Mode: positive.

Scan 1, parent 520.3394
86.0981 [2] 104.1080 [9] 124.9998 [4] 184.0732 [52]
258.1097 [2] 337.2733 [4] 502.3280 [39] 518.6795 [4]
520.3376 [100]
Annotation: lysophosphatidylcholine; LPC 18:2; C26H50NO7P; [M+H]+. Retention time: 80 s.
Peak formulas, by exact mass: 124.9998 = C2H6O4P+; 184.0732 = C5H15NO4P+; 258.1097 = C8H21NO6P+; 337.2733 = C21H37O3+ (loss of C5H14NO4P); 502.3280 = C26H49NO6P+ (loss of H2O); 520.3376 = C26H51NO7P+ (precursor)

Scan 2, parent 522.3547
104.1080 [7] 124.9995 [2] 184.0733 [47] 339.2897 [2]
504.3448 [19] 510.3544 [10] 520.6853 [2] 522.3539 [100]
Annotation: LPC 18:1, C26H52NO7P, [M+H]+; lysophosphatidylcholine by its class-specific fragments. The chain is known only by its carbons and double bonds. Retention time: 114 s.
Peak formulas, by exact mass: 124.9995 = C2H6O4P+; 184.0733 = C5H15NO4P+; 339.2897 = C21H39O3+ (loss of C5H14NO4P); 504.3448 = C26H51NO6P+ (loss of H2O); 522.3539 = C26H53NO7P+ (precursor)

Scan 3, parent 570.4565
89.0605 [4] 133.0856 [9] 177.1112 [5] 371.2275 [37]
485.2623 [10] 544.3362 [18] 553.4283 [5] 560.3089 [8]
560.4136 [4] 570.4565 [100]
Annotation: Likely formula C29H60O9 ([M+NH4]+, ion C29H64NO9+). Retention time: 114 s.
Peak formulas, by exact mass: 89.0605 = C4H9O2+; 133.0856 = C6H13O3+; 177.1112 = C8H17O4+; 371.2275 = C16H35O9+ (loss of C13H29N); 553.4283 = C29H61O9+ (loss of NH3); 570.4565 = C29H64NO9+ (precursor)
Candidates for C29H60O9 [M+NH4]+, with the chance of each: CCCCCCCCCCCC(C)OCCOCCOCCOCCOCCOCCOCCOCCO (0.28); CCCCCCCCCCCCCOCCOCCOCCOCCOCCOCCOCCOCCO (0.05); something else (0.67)

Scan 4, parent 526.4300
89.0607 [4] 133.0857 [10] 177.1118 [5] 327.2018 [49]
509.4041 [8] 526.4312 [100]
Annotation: Likely formula C27H56O8 ([M+NH4]+, ion C27H60NO8+). Likely class: Organooxygen compounds. Retention time: 118 s.
Peak formulas, by exact mass: 327.2018 = C14H31O8+ (loss of C13H29N); 509.4041 = C27H57O8+ (loss of NH3); 526.4312 = C27H60NO8+ (precursor)

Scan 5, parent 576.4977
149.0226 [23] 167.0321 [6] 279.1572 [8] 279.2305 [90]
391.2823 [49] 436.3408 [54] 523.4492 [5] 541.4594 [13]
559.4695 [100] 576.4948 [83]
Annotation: Composition C36H66NO4+; not identified further. Retention time: 239 s.
Peak formulas, by exact mass: 149.0226 = C8H5O3+; 279.1572 = C16H23O4+; 279.2305 = C18H31O2+; 391.2823 = C24H39O4+ (loss of C12H27N); 436.3408 = C26H46NO4+ (loss of C10H20); 523.4492 = C36H59O2+ (loss of 2 H2O + NH3); 541.4594 = C36H61O3+ (loss of H2O + NH3); 559.4695 = C36H63O4+ (loss of NH3); 576.4948 = C36H66NO4+ (precursor)

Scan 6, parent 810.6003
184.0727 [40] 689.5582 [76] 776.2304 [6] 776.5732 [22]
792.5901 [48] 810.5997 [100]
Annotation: [M+H]+ of PC 38:4, C46H84NO8P (rule-based lipid annotation). Retention time: 333 s.
Peak formulas, by exact mass: 184.0727 = C5H15NO4P+; 776.5732 = C46H81O7P+•; 792.5901 = C46H83NO7P+ (loss of H2O); 810.5997 = C46H85NO8P+ (precursor)

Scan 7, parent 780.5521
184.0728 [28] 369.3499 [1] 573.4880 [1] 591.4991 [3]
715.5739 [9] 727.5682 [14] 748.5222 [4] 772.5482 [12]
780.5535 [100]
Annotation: Level 3: PC 36:5 | C44H78NO8P | [M+H]+. Only the total of carbons and double bonds is known. Retention time: 351 s.
Peak formulas, by exact mass: 184.0728 = C5H15NO4P+; 369.3499 = C27H45+; 573.4880 = C37H65O4+; 591.4991 = C37H67O5+ (loss of C7H12NO3P); 748.5222 = C43H75NO7P+ (loss of CH4O); 780.5535 = C44H79NO8P+ (precursor)

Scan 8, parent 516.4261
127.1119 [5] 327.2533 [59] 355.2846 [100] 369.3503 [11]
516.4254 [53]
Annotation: Likely formula C29H54O6 ([M+NH4]+, ion C29H58NO6+). Likely class: Glycerolipids. Retention time: 363 s.
Peak formulas, by exact mass: 127.1119 = C8H15O+; 327.2533 = C19H35O4+ (loss of C10H23NO2); 355.2846 = C21H39O4+ (loss of C8H19NO2); 369.3503 = C27H45+ (loss of C2H13NO6); 516.4254 = C29H58NO6+ (precursor)

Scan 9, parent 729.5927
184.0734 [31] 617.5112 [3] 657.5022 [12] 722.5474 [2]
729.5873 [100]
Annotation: Fragments are those of a sphingomyelin. Mass fits SM 36:2;O2, C41H81N2O6P, as [M+H]+. Retention time: 364 s.
Peak formulas, by exact mass: 184.0734 = C5H15NO4P+; 729.5873 = C41H82N2O6P+ (precursor)

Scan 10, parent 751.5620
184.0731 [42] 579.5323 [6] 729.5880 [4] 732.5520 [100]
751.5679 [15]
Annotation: Unassigned. Retention time: 375 s.

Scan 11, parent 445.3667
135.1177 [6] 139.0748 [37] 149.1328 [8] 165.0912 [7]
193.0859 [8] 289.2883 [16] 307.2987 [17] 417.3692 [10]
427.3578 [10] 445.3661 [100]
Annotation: Composition C29H49O3+; not identified further. Retention time: 422 s.
Peak formulas, by exact mass: 139.0748 = C8H11O2+; 149.1328 = C11H17+; 165.0912 = C10H13O2+; 193.0859 = C11H13O3+; 289.2883 = C21H37+ (loss of C8H12O3); 307.2987 = C21H39O+ (loss of C8H10O2); 417.3692 = C28H49O2+ (loss of CO); 427.3578 = C29H47O2+ (loss of H2O); 445.3661 = C29H49O3+ (precursor)

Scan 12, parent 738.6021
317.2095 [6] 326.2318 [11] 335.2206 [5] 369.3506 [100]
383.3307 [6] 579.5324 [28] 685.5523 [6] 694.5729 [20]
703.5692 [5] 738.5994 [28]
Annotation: Composition C47H80NO5+; not identified further. Likely class: Steroids and steroid derivatives. Retention time: 447 s.
Peak formulas, by exact mass: 317.2095 = C20H29O3+; 326.2318 = C18H32NO4+; 335.2206 = C20H31O4+; 369.3506 = C27H45+; 383.3307 = C27H43O+; 579.5324 = C37H71O4+ (loss of C10H9NO); 685.5523 = C47H73O3+ (loss of 2 H2O + NH3); 694.5729 = C45H76NO4+ (loss of C2H4O); 738.5994 = C47H80NO5+ (precursor)

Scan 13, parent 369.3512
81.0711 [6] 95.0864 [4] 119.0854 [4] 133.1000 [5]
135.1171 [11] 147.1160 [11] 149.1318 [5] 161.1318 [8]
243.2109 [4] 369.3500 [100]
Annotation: Composition C27H45+; not identified further. Likely class: Steroids and steroid derivatives. Retention time: 478 s.
Peak formulas, by exact mass: 95.0864 = C7H11+; 119.0854 = C9H11+; 133.1000 = C10H13+; 135.1171 = C10H15+; 147.1160 = C11H15+; 149.1318 = C11H17+; 161.1318 = C12H17+; 243.2109 = C18H27+ (loss of C9H18); 369.3500 = C27H45+ (precursor)

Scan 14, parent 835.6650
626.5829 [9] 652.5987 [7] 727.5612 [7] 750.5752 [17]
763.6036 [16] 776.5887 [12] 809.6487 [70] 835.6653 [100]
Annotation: Likely formula C47H93N2O6P ([M+Na]+, ion C47H93N2NaO6P+). Likely class: Sphingolipids. Retention time: 479 s.
Peak formulas, by exact mass: 750.5752 = C42H82NNaO6P+ (loss of C5H11N); 763.6036 = C43H85N2NaO5P+ (loss of C4H8O); 776.5887 = C44H84NNaO6P+ (loss of C3H9N); 835.6653 = C47H93N2NaO6P+ (precursor)

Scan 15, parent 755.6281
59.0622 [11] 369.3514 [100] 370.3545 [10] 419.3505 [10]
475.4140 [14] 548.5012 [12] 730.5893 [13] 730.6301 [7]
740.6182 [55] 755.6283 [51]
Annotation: Composition C47H83N2O5+; not identified further. Another ion of the same compound would help confirm this. Retention time: 493 s.
Peak formulas, by exact mass: 369.3514 = C27H45+; 419.3505 = C27H47O3+; 475.4140 = C31H55O3+; 548.5012 = C35H66NO3+; 755.6283 = C47H83N2O5+ (precursor)

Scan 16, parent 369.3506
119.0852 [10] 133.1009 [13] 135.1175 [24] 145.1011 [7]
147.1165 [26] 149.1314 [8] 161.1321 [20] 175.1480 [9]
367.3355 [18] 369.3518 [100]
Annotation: Composition C27H45+; not identified further. Likely class: Steroids and steroid derivatives. Possibly formed in the source. Retention time: 503 s.
Peak formulas, by exact mass: 119.0852 = C9H11+; 133.1009 = C10H13+; 135.1175 = C10H15+; 145.1011 = C11H13+; 147.1165 = C11H15+; 149.1314 = C11H17+; 161.1321 = C12H17+; 175.1480 = C13H19+ (loss of C14H26); 369.3518 = C27H45+ (precursor)

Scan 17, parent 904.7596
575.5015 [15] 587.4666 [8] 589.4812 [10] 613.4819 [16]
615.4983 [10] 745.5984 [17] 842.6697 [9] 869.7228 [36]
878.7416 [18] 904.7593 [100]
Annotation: Composition C55H102NO8+; not identified further. Likely class: Glycerolipids. Retention time: 510 s.
Peak formulas, by exact mass: 575.5015 = C37H67O4+; 587.4666 = C37H63O5+; 589.4812 = C37H65O5+; 615.4983 = C39H67O5+; 745.5984 = C46H81O7+ (loss of C9H21NO); 869.7228 = C55H97O7+ (loss of H2O + NH3); 878.7416 = C53H100NO8+ (loss of C2H2); 904.7593 = C55H102NO8+ (precursor)

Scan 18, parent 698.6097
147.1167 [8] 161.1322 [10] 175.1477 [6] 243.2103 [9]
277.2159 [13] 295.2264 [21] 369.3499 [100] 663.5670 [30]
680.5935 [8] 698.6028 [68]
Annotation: Likely formula C45H76O4 ([M+NH4]+, ion C45H80NO4+). Likely class: Steroids and steroid derivatives. Retention time: 511 s.
Peak formulas, by exact mass: 147.1167 = C11H15+; 161.1322 = C12H17+; 175.1477 = C13H19+; 243.2103 = C18H27+; 277.2159 = C18H29O2+; 295.2264 = C18H31O3+; 369.3499 = C27H45+; 663.5670 = C45H75O3+ (loss of H2O + NH3); 680.5935 = C45H78NO3+ (loss of H2O); 698.6028 = C45H80NO4+ (precursor)

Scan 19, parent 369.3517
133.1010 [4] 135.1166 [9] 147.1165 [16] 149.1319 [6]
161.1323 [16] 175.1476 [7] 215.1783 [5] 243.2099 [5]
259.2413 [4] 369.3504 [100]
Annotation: Composition C27H45+; not identified further. Likely class: Steroids and steroid derivatives. Possibly formed in the source. Retention time: 552 s.
Peak formulas, by exact mass: 133.1010 = C10H13+; 135.1166 = C10H15+; 147.1165 = C11H15+; 149.1319 = C11H17+; 161.1323 = C12H17+; 175.1476 = C13H19+ (loss of C14H26); 215.1783 = C16H23+ (loss of C11H22); 243.2099 = C18H27+ (loss of C9H18); 259.2413 = C19H31+ (loss of C8H14); 369.3504 = C27H45+ (precursor)

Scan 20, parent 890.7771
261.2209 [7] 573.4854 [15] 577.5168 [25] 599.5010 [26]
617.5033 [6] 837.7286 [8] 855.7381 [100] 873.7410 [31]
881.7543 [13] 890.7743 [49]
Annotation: Likely formula C55H100O7 ([M+NH4]+, ion C55H104NO7+). Likely class: Glycerolipids. Retention time: 566 s.
Peak formulas, by exact mass: 261.2209 = C18H29O+; 573.4854 = C37H65O4+; 577.5168 = C37H69O4+; 837.7286 = C55H97O5+ (loss of 2 H2O + NH3); 855.7381 = C55H99O6+ (loss of H2O + NH3); 890.7743 = C55H104NO7+ (precursor)

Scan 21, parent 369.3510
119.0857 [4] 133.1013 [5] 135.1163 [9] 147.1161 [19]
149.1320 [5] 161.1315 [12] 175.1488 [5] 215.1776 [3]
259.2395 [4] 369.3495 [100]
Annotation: Composition C27H45+; not identified further. Likely class: Steroids and steroid derivatives. Possibly formed in the source. Retention time: 592 s.
Peak formulas, by exact mass: 119.0857 = C9H11+; 133.1013 = C10H13+; 135.1163 = C10H15+; 147.1161 = C11H15+; 149.1320 = C11H17+; 161.1315 = C12H17+; 175.1488 = C13H19+ (loss of C14H26); 215.1776 = C16H23+ (loss of C11H22); 369.3495 = C27H45+ (precursor)

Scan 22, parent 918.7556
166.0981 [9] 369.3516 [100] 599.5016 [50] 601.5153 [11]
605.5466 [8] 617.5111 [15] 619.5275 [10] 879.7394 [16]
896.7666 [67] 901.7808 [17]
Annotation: Composition C57H101NNaO6+; not identified further. Another ion of the same compound would help confirm this. Retention time: 601 s.
Peak formulas, by exact mass: 369.3516 = C27H45+

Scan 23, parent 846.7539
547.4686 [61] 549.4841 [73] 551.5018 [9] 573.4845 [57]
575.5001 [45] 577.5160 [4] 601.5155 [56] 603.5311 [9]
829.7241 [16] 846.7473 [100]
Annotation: [M+NH4]+ of TG 50:3, C53H96O6 (rule-based lipid annotation). Retention time: 613 s.
Peak formulas, by exact mass: 547.4686 = C35H63O4+; 549.4841 = C35H65O4+; 551.5018 = C35H67O4+; 573.4845 = C37H65O4+; 575.5001 = C37H67O4+; 577.5160 = C37H69O4+; 601.5155 = C39H69O4+; 603.5311 = C39H71O4+; 829.7241 = C53H97O6+ (loss of NH3); 846.7473 = C53H100NO6+ (precursor)

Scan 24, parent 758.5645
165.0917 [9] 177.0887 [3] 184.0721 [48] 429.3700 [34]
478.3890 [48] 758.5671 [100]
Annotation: PC 34:2, C42H80NO8P, [M+H]+; phosphatidylcholine by its class-specific fragments. Retention time: 616 s.
Peak formulas, by exact mass: 165.0917 = C10H13O2+; 184.0721 = C5H15NO4P+; 429.3700 = C29H49O2+; 478.3890 = C29H52NO4+; 758.5671 = C42H81NO8P+ (precursor)

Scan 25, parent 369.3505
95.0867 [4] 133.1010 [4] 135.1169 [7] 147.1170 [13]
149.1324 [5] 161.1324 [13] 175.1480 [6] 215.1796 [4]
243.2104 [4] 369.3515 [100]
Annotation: Composition C27H45+; not identified further. Likely class: Steroids and steroid derivatives. Retention time: 647 s.
Peak formulas, by exact mass: 133.1010 = C10H13+; 135.1169 = C10H15+; 147.1170 = C11H15+; 149.1324 = C11H17+; 161.1324 = C12H17+; 175.1480 = C13H19+ (loss of C14H26); 215.1796 = C16H23+ (loss of C11H22); 243.2104 = C18H27+ (loss of C9H18); 369.3515 = C27H45+ (precursor)

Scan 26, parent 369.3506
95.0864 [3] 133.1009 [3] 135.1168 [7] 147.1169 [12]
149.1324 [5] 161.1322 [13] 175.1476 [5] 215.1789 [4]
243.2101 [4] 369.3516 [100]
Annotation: Composition C27H45+; not identified further. Likely class: Steroids and steroid derivatives. Retention time: 663 s.
Peak formulas, by exact mass: 133.1009 = C10H13+; 135.1168 = C10H15+; 147.1169 = C11H15+; 149.1324 = C11H17+; 161.1322 = C12H17+; 175.1476 = C13H19+ (loss of C14H26); 215.1789 = C16H23+ (loss of C11H22); 243.2101 = C18H27+ (loss of C9H18); 369.3516 = C27H45+ (precursor)

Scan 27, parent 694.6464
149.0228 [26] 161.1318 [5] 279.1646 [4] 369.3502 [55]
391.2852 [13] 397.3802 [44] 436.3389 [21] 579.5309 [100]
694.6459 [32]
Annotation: [M+NH4]+ of CE 20:2, C47H80O2 (rule-based lipid annotation). Retention time: 668 s.
Peak formulas, by exact mass: 161.1318 = C12H17+; 369.3502 = C27H45+; 397.3802 = C29H49+; 694.6459 = C47H84NO2+ (precursor)

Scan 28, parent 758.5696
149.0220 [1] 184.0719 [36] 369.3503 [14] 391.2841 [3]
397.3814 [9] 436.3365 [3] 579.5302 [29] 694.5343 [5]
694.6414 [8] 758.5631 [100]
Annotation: Lipid: PC 34:2 (C42H80NO8P, [M+H]+). Sum composition; the individual chains are not resolved. Retention time: 668 s.
Peak formulas, by exact mass: 149.0220 = C8H5O3+; 184.0719 = C5H15NO4P+; 369.3503 = C27H45+; 391.2841 = C24H39O4+; 397.3814 = C29H49+; 579.5302 = C37H71O4+ (loss of C5H10NO4P); 694.5343 = C37H77NO8P+ (loss of C5H4); 758.5631 = C42H81NO8P+ (precursor)

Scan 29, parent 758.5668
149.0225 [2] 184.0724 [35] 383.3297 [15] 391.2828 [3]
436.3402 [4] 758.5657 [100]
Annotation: Lipid: PC 34:2 (C42H80NO8P, [M+H]+). Retention time: 681 s.
Peak formulas, by exact mass: 149.0225 = C8H5O3+; 184.0724 = C5H15NO4P+; 383.3297 = C27H43O+; 391.2828 = C24H39O4+; 436.3402 = C26H46NO4+; 758.5657 = C42H81NO8P+ (precursor)

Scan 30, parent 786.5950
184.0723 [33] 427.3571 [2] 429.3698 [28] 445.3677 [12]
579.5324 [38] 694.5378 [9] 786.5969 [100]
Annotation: [M+H]+ of PC 36:2, C44H84NO8P (rule-based lipid annotation). Retention time: 687 s.
Peak formulas, by exact mass: 184.0723 = C5H15NO4P+; 427.3571 = C29H47O2+; 429.3698 = C29H49O2+; 445.3677 = C29H49O3+; 579.5324 = C37H71O4+; 694.5378 = C37H77NO8P+ (loss of C7H8); 786.5969 = C44H85NO8P+ (precursor)

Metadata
Sample origin: Homo sapiens
Material: plasma
Project: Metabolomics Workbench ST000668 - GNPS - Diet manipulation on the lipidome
